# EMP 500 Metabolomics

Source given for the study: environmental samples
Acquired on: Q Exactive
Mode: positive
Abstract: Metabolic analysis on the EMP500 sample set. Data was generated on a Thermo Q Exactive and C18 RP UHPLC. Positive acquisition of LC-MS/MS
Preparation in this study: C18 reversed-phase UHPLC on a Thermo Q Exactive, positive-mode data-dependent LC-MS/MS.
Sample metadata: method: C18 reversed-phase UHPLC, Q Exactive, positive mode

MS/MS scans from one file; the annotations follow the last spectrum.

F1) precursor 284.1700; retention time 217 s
57.0704 | 17 "C4H9+";
69.0704 | 2;
73.0287 | 36 "C3H5O2+";
89.0598 | 100 "C4H9O2+";
90.0637 | 6;
95.0860 | 2;
107.0707 | 3;
121.1010 | 2;
133.0860 | 45 "C6H13O3+";
134.0885 | 2;
151.0975 | 3;
169.1127 | 3;
177.1132 | 8 "C8H17O4+";
197.1090 | 6;
221.1550 | 3;
222.1576 | 6;
223.1599 | 21;
224.1629 | 2;
227.0923 | 3;
239.1489 | 42 "C10H23O6+ (CH3NO lost)";
251.0916 | 6;
267.1435 | 2
F2) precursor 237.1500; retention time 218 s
57.0704 | 100 "C4H9+";
73.0290 | 13 "C3H5O2+";
87.0442 | 24 "C4H7O2+";
95.0859 | 4;
107.0859 | 4;
109.1017 | 3;
111.0445 | 6 "C6H7O2+";
111.0808 | 3;
119.0863 | 4;
135.0810 | 3;
135.1162 | 3;
137.0965 | 3;
153.0553 | 5 "C8H9O3+ (C6H12 lost)";
153.0915 | 18 "C9H13O2+ (C5H8O lost)";
172.9778 | 4;
181.0864 | 4 "C10H13O3+ (C4H8 lost)";
191.1065 | 4 "C12H15O2+ (C2H6O lost)";
197.1178 | 3;
209.1172 | 27 "C12H17O3+ (C2H4 lost)";
209.1539 | 3;
219.1392 | 11 "C14H19O2+ (H2O lost)";
237.1491 | 52 "precursor"
F3) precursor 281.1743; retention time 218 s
57.0704 | 14 "C4H9+";
69.0703 | 5 "C5H9+";
83.0492 | 5 "C5H7O+";
109.0648 | 3;
109.1012 | 6 "C8H13+";
111.0805 | 4;
115.0754 | 3;
121.1012 | 4;
125.0597 | 3;
139.0756 | 4;
139.1118 | 6 "C9H15O+";
149.0965 | 3;
165.0912 | 19 "C10H13O2+";
167.1067 | 27 "C10H15O2+";
195.1017 | 21 "C11H15O3+ (C5H10O lost)";
205.1224 | 12 "C13H17O2+ (C3H8O2 lost)";
207.1017 | 15 "C12H15O3+ (C4H10O lost)";
221.1538 | 100 "C14H21O2+ (C2H4O2 lost)";
222.1572 | 7;
223.1328 | 6 "C13H19O3+ (C3H6O lost)";
263.1632 | 4;
281.1743 | 16 "precursor"
F4) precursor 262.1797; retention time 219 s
57.0680 | 3;
57.0706 | 20 "C4H9+";
58.0657 | 3 "C3H8N+";
82.9452 | 3;
87.0446 | 8 "C4H7O2+";
90.9769 | 16;
129.9485 | 3;
150.0551 | 13 "C8H8NO2+";
175.1118 | 4 "C12H15O+ (C4H9NO lost)";
189.0918 | 8 "C12H13O2+ (C4H11N lost)";
189.1648 | 15 "C14H21+ (C2H3NO2 lost)";
192.1383 | 4 "C12H18NO+ (C4H6O lost)";
206.1176 | 37 "C12H16NO2+ (C4H8 lost)";
217.0748 | 8;
217.1601 | 8 "C15H21O+ (CH3NO lost)";
234.1844 | 26 "C15H24NO+ (CO lost)";
237.9896 | 4;
245.1546 | 21 "C16H21O2+ (NH3 lost)";
262.1796 | 100 "precursor"
F5) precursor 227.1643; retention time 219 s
57.0704 | 100 "C4H9+";
127.0754 | 34 "C7H11O2+";
143.1068 | 11 "C8H15O2+ (C5H8O lost)";
227.1640 | 5 "precursor"
F6) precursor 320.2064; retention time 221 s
57.0704 | 100 "C4H9+";
80.9482 | 11;
82.9451 | 4;
141.0916 | 6 "C8H13O2+";
153.0964 | 4;
183.1017 | 6;
201.1125 | 35 "C10H17O4+";
202.8210 | 6;
203.1049 | 6;
265.1060 | 9;
271.1544 | 5 "C14H23O5+ (CH7NO lost)";
285.1715 | 8 "C15H25O5+ (H2O + NH3 lost)"
F7) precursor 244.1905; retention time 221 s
57.0703 | 100 "C4H9+";
58.0738 | 4;
71.0859 | 7 "C5H11+";
82.9451 | 7;
119.0734 | 4;
127.0754 | 31 "C7H11O2+";
141.0906 | 5 "C8H13O2+";
143.1071 | 10 "C8H15O2+";
169.0859 | 7;
227.1647 | 21 "C13H23O3+ (NH3 lost)"
F8) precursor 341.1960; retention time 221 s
57.0704 | 74 "C4H9+";
69.0702 | 10 "C5H9+";
97.0649 | 27 "C6H9O+";
107.0496 | 5 "C7H7O+";
109.0653 | 5 "C7H9O+";
123.1175 | 5 "C9H15+";
135.1175 | 7 "C10H15+";
151.1122 | 6 "C10H15O+";
153.0552 | 8 "C8H9O3+";
153.1275 | 9 "C10H17O+";
155.0707 | 6 "C8H11O3+";
163.1113 | 9 "C11H15O+";
179.1073 | 5 "C11H15O2+";
181.1229 | 11 "C11H17O2+";
183.1380 | 42 "C11H19O2+";
193.1225 | 10 "C12H17O2+";
207.1022 | 5 "C12H15O3+";
209.1180 | 7 "C12H17O3+";
221.1183 | 7 "C13H17O3+";
267.1220 | 12 "C14H19O5+ (C4H10O lost)";
295.1898 | 100 "C17H27O4+ (CH2O2 lost)";
296.1917 | 8
F9) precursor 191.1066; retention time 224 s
57.0703 | 2;
73.0286 | 2;
87.0440 | 2;
105.0698 | 2;
105.9628 | 1;
107.0491 | 6 "C7H7O+ (C5H8O lost)";
107.0853 | 2;
121.0643 | 7 "C8H9O+ (C4H6O lost)";
123.0807 | 2;
128.0190 | 6;
135.0804 | 37 "C9H11O+ (C3H4O lost)";
135.1169 | 6 "C10H15+ (C2O2 lost)";
145.0650 | 3 "C10H9O+ (C2H6O lost)";
145.1012 | 5 "C11H13+ (CH2O2 lost)";
149.0964 | 3 "C10H13O+ (C2H2O lost)";
162.0675 | 9 "C10H10O2+•";
163.0754 | 39 "C10H11O2+ (C2H4 lost)";
163.1117 | 47 "C11H15O+ (CO lost)";
164.1154 | 2;
167.9769 | 5;
173.0959 | 8 "C12H13O+ (H2O lost)";
191.1066 | 100 "precursor"
F10) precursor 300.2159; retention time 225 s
57.0703 | 4;
89.0597 | 3;
139.1117 | 10 "C9H15O+";
163.1117 | 4;
165.1274 | 4;
167.1067 | 100 "C10H15O2+";
168.1100 | 4;
181.1221 | 5 "C11H17O2+";
191.1065 | 7;
209.1172 | 19;
283.1905 | 16 "C16H27O4+ (NH3 lost)"
F11) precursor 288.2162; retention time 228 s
57.0703 | 100 "C4H9+";
67.0545 | 3;
81.0701 | 4 "C6H9+";
83.0856 | 3;
84.9593 | 2;
90.9765 | 24;
95.0489 | 3;
109.1010 | 2;
113.0597 | 34 "C6H9O2+";
123.1167 | 25 "C9H15+";
141.0546 | 9 "C7H9O3+";
141.1272 | 9 "C9H17O+";
151.1122 | 5 "C10H15O+";
169.1222 | 21 "C10H17O2+";
197.1171 | 29;
220.9347 | 9;
224.8971 | 3;
242.9066 | 7;
253.1797 | 4 "C15H25O3+ (H2O + NH3 lost)";
276.7654 | 2
F12) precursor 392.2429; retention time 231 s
57.0704 | 46 "C4H9+";
71.0858 | 14 "C5H11+";
83.0857 | 17 "C6H11+";
149.0234 | 100 "C8H5O3+";
150.0265 | 16;
167.0345 | 9 "C8H7O4+";
175.0759 | 10 "C11H11O2+";
191.0700 | 14 "C11H11O3+";
203.1431 | 17 "C14H19O+";
208.0962 | 16 "C11H14NO3+";
231.1376 | 13 "C15H19O2+";
259.2055 | 12 "C18H27O+";
264.1601 | 8 "C15H22NO3+";
273.1490 | 9 "C17H21O3+";
290.1756 | 10 "C17H24NO3+";
293.1372 | 12 "C16H21O5+ (C6H13N lost)";
303.2316 | 7 "C20H31O2+ (C2H3NO3 lost)";
329.2122 | 8 "C21H29O3+ (CH5NO2 lost)";
331.1900 | 25 "C20H27O4+ (C2H7NO lost)";
346.2379 | 91 "C21H32NO3+ (CH2O2 lost)";
347.2398 | 8;
375.2182 | 8 "C22H31O5+ (NH3 lost)"
F13) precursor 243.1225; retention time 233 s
57.0340 | 21 "C3H5O+";
57.0704 | 41 "C4H9+";
107.0856 | 16 "C8H11+";
109.1013 | 8 "C8H13+";
111.0806 | 10 "C7H11O+";
113.0597 | 36 "C6H9O2+";
123.1168 | 13 "C9H15+";
133.1013 | 16 "C10H13+";
135.1169 | 22 "C10H15+";
137.0963 | 8 "C9H13O+";
141.0547 | 63 "C7H9O3+";
151.1119 | 23 "C10H15O+ (C2H4O4 lost)";
155.0703 | 11 "C8H11O3+ (C4H8O2 lost)";
161.0961 | 17 "C11H13O+ (CH6O4 lost)";
163.1117 | 19 "C11H15O+ (CH4O4 lost)";
167.1068 | 10 "C10H15O2+ (C2H4O3 lost)";
169.1224 | 29 "C10H17O2+ (C2H2O3 lost)";
179.1068 | 48 "C11H15O2+ (CH2O2 + H2O lost)";
197.1172 | 100 "C11H17O3+ (CH2O2 lost)";
207.1017 | 12 "C12H15O3+ (2 H2O lost)";
225.1124 | 17 "C12H17O4+ (H2O lost)";
243.1223 | 26 "precursor"
F14) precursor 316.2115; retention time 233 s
57.0704 | 14 "C4H9+";
113.0596 | 5 "C6H9O2+";
135.1167 | 2;
141.0546 | 10 "C7H9O3+";
151.1118 | 2;
155.0701 | 3;
163.1119 | 4;
165.0910 | 3;
169.1224 | 6 "C10H17O2+";
179.1067 | 9;
197.1172 | 40 "C11H17O3+";
198.1209 | 2;
207.1013 | 3;
225.1123 | 10;
243.1227 | 100 "C12H19O5+ (C4H11N lost)";
244.1262 | 6
F15) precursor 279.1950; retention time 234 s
57.0704 | 83 "C4H9+";
80.9480 | 14;
95.0856 | 7 "C7H11+";
137.0598 | 16 "C8H9O2+";
139.0755 | 7 "C8H11O2+";
145.1008 | 8 "C11H13+";
149.0234 | 8;
159.1173 | 9 "C12H15+";
161.0961 | 16 "C11H13O+";
163.1121 | 7 "C11H15O+";
185.1325 | 14 "C14H17+ (C3H10O3 lost)";
187.1125 | 9;
195.1382 | 6 "C12H19O2+ (C5H8O lost)";
199.1479 | 12 "C15H19+ (C2H8O3 lost)";
201.1633 | 8 "C15H21+ (C2H6O3 lost)";
205.1223 | 25 "C13H17O2+ (C4H10O lost)";
219.1749 | 19 "C15H23O+ (C2H4O2 lost)";
223.1330 | 11 "C13H19O3+ (C4H8 lost)";
225.1645 | 8 "C17H21+ (3 H2O lost)";
237.1853 | 15 "C15H25O2+ (C2H2O lost)";
261.1844 | 47 "C17H25O2+ (H2O lost)";
279.1954 | 100 "precursor"
F16) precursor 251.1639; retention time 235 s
57.0704 | 55 "C4H9+";
73.0285 | 3;
80.9482 | 7;
81.0699 | 3;
139.0391 | 15 "C7H7O3+";
195.1016 | 88 "C11H15O3+ (C4H8 lost)";
196.1055 | 6;
233.1538 | 4 "C15H21O2+ (H2O lost)";
251.1641 | 100 "precursor"
F17) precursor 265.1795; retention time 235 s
57.0704 | 79 "C4H9+";
87.0441 | 3;
135.0441 | 5 "C8H7O2+";
163.1117 | 3;
179.1067 | 2;
191.1069 | 9 "C12H15O2+ (C4H10O lost)";
209.1172 | 12 "C12H17O3+ (C4H8 lost)";
219.1747 | 7 "C15H23O+ (CH2O2 lost)";
247.1695 | 3;
265.1796 | 100 "precursor"
F18) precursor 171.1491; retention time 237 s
55.0548 | 6 "C4H7+";
57.0339 | 1;
69.0702 | 2;
72.0447 | 40 "C3H6NO+ (C6H13N lost)";
83.0857 | 11 "C6H11+ (C3H8N2O lost)";
84.0446 | 2;
88.9527 | 43;
89.0710 | 67 "C3H9N2O+ (C6H10 lost)";
100.1122 | 28 "C6H14N+ (C3H5NO lost)";
106.9630 | 7;
107.9506 | 2;
111.0804 | 2;
112.0758 | 2;
124.9739 | 4;
125.9612 | 5;
130.0611 | 20;
130.9666 | 7;
142.1464 | 12;
147.9454 | 2;
147.9902 | 3;
148.9771 | 24;
171.1493 | 100 "precursor"
F19) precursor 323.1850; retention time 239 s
57.0704 | 98 "C4H9+";
109.0649 | 5 "C7H9O+";
127.0754 | 77 "C7H11O2+";
137.0964 | 5 "C9H13O+";
141.0547 | 5 "C7H9O3+";
163.0750 | 7 "C10H11O2+";
165.0549 | 8 "C9H9O3+";
175.1117 | 6 "C12H15O+";
179.1068 | 22 "C11H15O2+";
193.0502 | 6 "C10H9O4+";
197.1172 | 32 "C11H17O3+";
203.1065 | 13 "C13H15O2+";
205.0863 | 7 "C12H13O3+";
207.1012 | 8 "C12H15O3+";
221.1174 | 36 "C13H17O3+";
249.1121 | 46 "C14H17O4+ (C4H10O lost)";
259.1690 | 5 "C17H23O2+ (CH2O2 + H2O lost)";
263.1635 | 9 "C16H23O3+ (C2H4O2 lost)";
277.1797 | 35 "C17H25O3+ (CH2O2 lost)";
287.1634 | 10 "C18H23O3+ (2 H2O lost)";
305.1743 | 100 "C18H25O4+ (H2O lost)";
306.1765 | 9
F20) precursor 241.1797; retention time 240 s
57.0703 | 39 "C4H9+";
69.0703 | 3;
73.0287 | 5 "C3H5O2+";
83.0856 | 3;
85.0649 | 2;
89.0596 | 4;
97.0285 | 2;
121.1011 | 7 "C9H13+";
123.1167 | 2;
133.0861 | 2;
139.1117 | 13 "C9H15O+";
155.1067 | 2;
167.1067 | 30 "C10H15O2+ (C4H10O lost)";
185.1173 | 8 "C10H17O3+ (C4H8 lost)";
195.1226 | 3;
195.1741 | 5 "C13H23O+ (CH2O2 lost)";
223.1694 | 100 "C14H23O2+ (H2O lost)";
224.1726 | 6;
241.1797 | 15 "precursor"
F21) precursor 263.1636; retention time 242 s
57.0704 | 75 "C4H9+";
58.0656 | 3;
81.0701 | 5 "C6H9+";
87.0443 | 20 "C4H7O2+";
95.0851 | 3;
109.1017 | 3;
120.9641 | 2;
121.1010 | 3;
123.1170 | 4;
133.1018 | 3;
147.1174 | 3;
151.1119 | 3;
161.1313 | 3;
175.1479 | 5 "C13H19+ (C3H4O3 lost)";
177.0911 | 14 "C11H13O2+ (C5H10O lost)";
179.1069 | 3;
193.1583 | 3;
207.1025 | 13 "C12H15O3+ (C4H8 lost)";
221.1538 | 96 "C14H21O2+ (C2H2O lost)";
222.1584 | 4;
253.1003 | 3;
263.1636 | 100 "precursor"
F22) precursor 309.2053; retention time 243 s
57.0704 | 22 "C4H9+";
80.9480 | 6;
165.0547 | 7 "C9H9O3+";
221.1174 | 23 "C13H17O3+ (C5H12O lost)";
233.1538 | 3;
249.1849 | 33 "C16H25O2+ (C2H4O2 lost)";
261.1491 | 3;
277.1795 | 100 "C17H25O3+ (CH4O lost)";
278.1824 | 8
F23) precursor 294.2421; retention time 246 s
57.0703 | 26 "C4H9+";
71.0859 | 43 "C5H11+";
80.9483 | 14;
81.0703 | 15 "C6H9+";
89.0597 | 42;
95.0859 | 14 "C7H11+";
99.0804 | 26 "C6H11O+";
107.0859 | 16 "C8H11+";
109.1014 | 8 "C8H13+";
135.1166 | 8 "C10H15+";
151.0973 | 22;
151.1122 | 14 "C10H15O+";
161.1331 | 16 "C12H17+";
179.1434 | 25 "C12H19O+";
196.1705 | 14 "C12H22NO+ (C6H10O lost)";
207.1031 | 8;
221.1171 | 78;
249.1845 | 100 "C16H25O2+ (C2H7N lost)";
259.2049 | 13 "C18H27O+ (H2O + NH3 lost)";
263.1640 | 8;
277.1807 | 16;
277.2168 | 19 "C18H29O2+ (NH3 lost)"
F24) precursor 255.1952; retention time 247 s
57.0704 | 100 "C4H9+";
87.0442 | 9 "C4H7O2+";
89.0597 | 9;
127.0754 | 25 "C7H11O2+";
133.0861 | 5;
171.1381 | 14 "C10H19O2+ (C5H8O lost)";
195.1380 | 5 "C12H19O2+ (C3H8O lost)";
232.9289 | 3;
239.1496 | 6
F25) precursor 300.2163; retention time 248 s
55.0547 | 3;
57.0704 | 100 "C4H9+";
67.0545 | 9 "C5H7+";
69.0701 | 11 "C5H9+";
71.0858 | 15 "C5H11+";
81.0698 | 13 "C6H9+";
83.0857 | 13 "C6H11+";
85.1014 | 4 "C6H13+";
87.0438 | 2;
89.0598 | 69;
95.0854 | 15 "C7H11+";
97.1011 | 8 "C7H13+";
109.1014 | 4;
123.1169 | 10 "C9H15+";
133.0861 | 39;
141.1271 | 4;
153.1281 | 3;
155.1430 | 7 "C10H19O+";
177.1121 | 9;
181.1223 | 75 "C11H17O2+";
245.2275 | 3;
283.1748 | 29

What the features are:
F1 (284.1700): Ion C11H26NO7+, likely [M+NH4]+ of C11H22O7; structure open. Likely class: Carboxylic acids and derivatives.
Structure candidates for C11H22O7 [M+NH4]+, most likely first: O=COCCOCCOCCOCCOCCO (in silico): 0.21; not listed: 0.79
F2 (237.1500): Ion formula C14H21O3+; adduct and structure open.
F3 (281.1743): Ion C16H25O4+, likely [M+H]+ of C16H24O4; structure open.
F4 (262.1797): Ion formula C16H24NO2+; adduct and structure open.
F5 (227.1643): Ion formula C13H23O3+; adduct and structure open.
F6 (320.2064): Ion C15H30NO6+, likely [M+NH4]+ of C15H26O6; structure open.
F7 (244.1905): Ion C13H26NO3+, likely [M+NH4]+ of C13H22O3; structure open.
Structure candidates for C13H22O3 [M+NH4]+, most likely first: 2,2,8,8-tetramethylnonane-3,5,7-trione, CC(C)(C)C(=O)CC(=O)CC(=O)C(C)(C)C: 0.49; not listed: 0.51
F8 (341.1960): Ion formula C18H29O6+; adduct and structure open.
F9 (191.1066): Ion formula C12H15O2+; adduct and structure open.
F10 (300.2159): Ion C16H30NO4+, likely [M+NH4]+ of C16H26O4; structure open.
F11 (288.2162): Ion C15H30NO4+, likely [M+NH4]+ of C15H26O4; structure open.
F12 (392.2429): Ion formula C22H34NO5+; adduct and structure open.
F13 (243.1225): Ion formula C12H19O5+; adduct and structure open.
F14 (316.2115): Ion C16H30NO5+, likely [M+NH4]+ of C16H26O5; structure open.
F15 (279.1950): Ion formula C17H27O3+; adduct and structure open.
F16 (251.1639): Ion C15H23O3+, likely [M+H]+ of C15H22O3; structure open.
Structure candidates for C15H22O3 [M+H]+, most likely first: 3,5-Di-Tert-Butyl-4-Hydroxybenzoic Acid, CC(C)(C)c1cc(C(=O)O)cc(C(C)(C)C)c1O: 0.30; not listed: 0.70
F17 (265.1795): Ion formula C16H25O3+; adduct and structure open.
F18 (171.1491): Ion C9H19N2O+, likely [M+H]+ of C9H18N2O; structure open.
Structure candidates for C9H18N2O [M+H]+, most likely first: 3-Cyclohexyl-1,1-dimethylurea, CN(C)C(=O)NC1CCCCC1: 0.33; 1-Cyclohexyl-3-ethylurea, CCNC(=O)NC1CCCCC1: 0.04; not listed: 0.63
F19 (323.1850): Ion C18H27O5+, likely [M+H]+ of C18H26O5; structure open.
F20 (241.1797): Ion formula C14H25O3+; adduct and structure open.
F21 (263.1636): Ion formula C16H23O3+; adduct and structure open.
F22 (309.2053): Ion C18H29O4+, likely [M+H]+ of C18H28O4; structure open.
F23 (294.2421): Ion formula C18H32NO2+; adduct and structure open.
F24 (255.1952): Ion formula C15H27O3+; adduct and structure open.
F25 (300.2163): Ion C16H30NO4+, likely [M+NH4]+ of C16H26O4; structure open.
